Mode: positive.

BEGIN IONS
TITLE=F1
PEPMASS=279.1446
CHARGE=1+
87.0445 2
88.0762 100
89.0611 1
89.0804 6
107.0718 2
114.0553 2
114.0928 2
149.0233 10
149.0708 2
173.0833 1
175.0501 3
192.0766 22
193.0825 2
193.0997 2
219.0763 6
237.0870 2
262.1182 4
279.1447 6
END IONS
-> Fragments: 219.0763 C11H11N2O3+, 192.0766 C9H10N3O2+, 149.0233 C8H5O3+, 88.0762 C4H10NO+. C13H19N4O3+; most likely C13H18N4O3 as [M+H]+. No structure assigned. Estimated probability 0.87. tR 2.0 min.

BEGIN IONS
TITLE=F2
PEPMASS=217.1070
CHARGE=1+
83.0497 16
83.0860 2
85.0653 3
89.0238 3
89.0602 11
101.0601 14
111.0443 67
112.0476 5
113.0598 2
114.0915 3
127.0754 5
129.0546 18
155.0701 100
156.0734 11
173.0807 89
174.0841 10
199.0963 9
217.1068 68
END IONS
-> Fragments: 173.0807 C8H13O4+, 129.0546 C6H9O3+, 111.0443 C6H7O2+, 101.0601 C5H9O2+, 89.0602 C4H9O2+, 83.0497 C5H7O+. Composition C10H17O5+; not identified further. Estimated probability 0.99. tR 1.9 min.

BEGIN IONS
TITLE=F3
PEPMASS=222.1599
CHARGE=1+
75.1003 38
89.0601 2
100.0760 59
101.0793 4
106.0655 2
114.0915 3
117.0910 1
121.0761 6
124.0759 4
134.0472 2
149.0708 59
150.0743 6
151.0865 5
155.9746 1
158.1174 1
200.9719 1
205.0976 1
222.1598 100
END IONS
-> Peaks explained: 149.0708 C8H9N2O+, 121.0761 C7H9N2+, 100.0760 C5H10NO+. C12H20N3O+; most likely C12H19N3O as [M+H]+. No structure assigned. Estimated probability 0.99. tR 1.9 min.
Ranked candidates for C12H19N3O [M+H]+: 3-(3-amino-4-methylphenyl)-1,1-diethylurea, CCN(CC)C(=O)Nc1ccc(C)c(N)c1 (0.12) | 3-(3-amino-2-methylphenyl)-1,1-diethylurea, CCN(CC)C(=O)Nc1cccc(N)c1C (0.11) | 3-(5-amino-2-methylphenyl)-1,1-diethylurea, CCN(CC)C(=O)Nc1cc(N)ccc1C (0.08) | other (0.69)

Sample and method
Organism or sample type: Homo sapiens
Mass spectrometer: Q Exactive
Study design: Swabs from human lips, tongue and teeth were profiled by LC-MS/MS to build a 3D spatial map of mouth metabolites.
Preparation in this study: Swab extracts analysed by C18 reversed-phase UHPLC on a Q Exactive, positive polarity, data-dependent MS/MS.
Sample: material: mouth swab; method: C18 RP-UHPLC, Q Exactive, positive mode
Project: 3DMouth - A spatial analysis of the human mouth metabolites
Keywords: Human, Swab, Mouth, Teeth
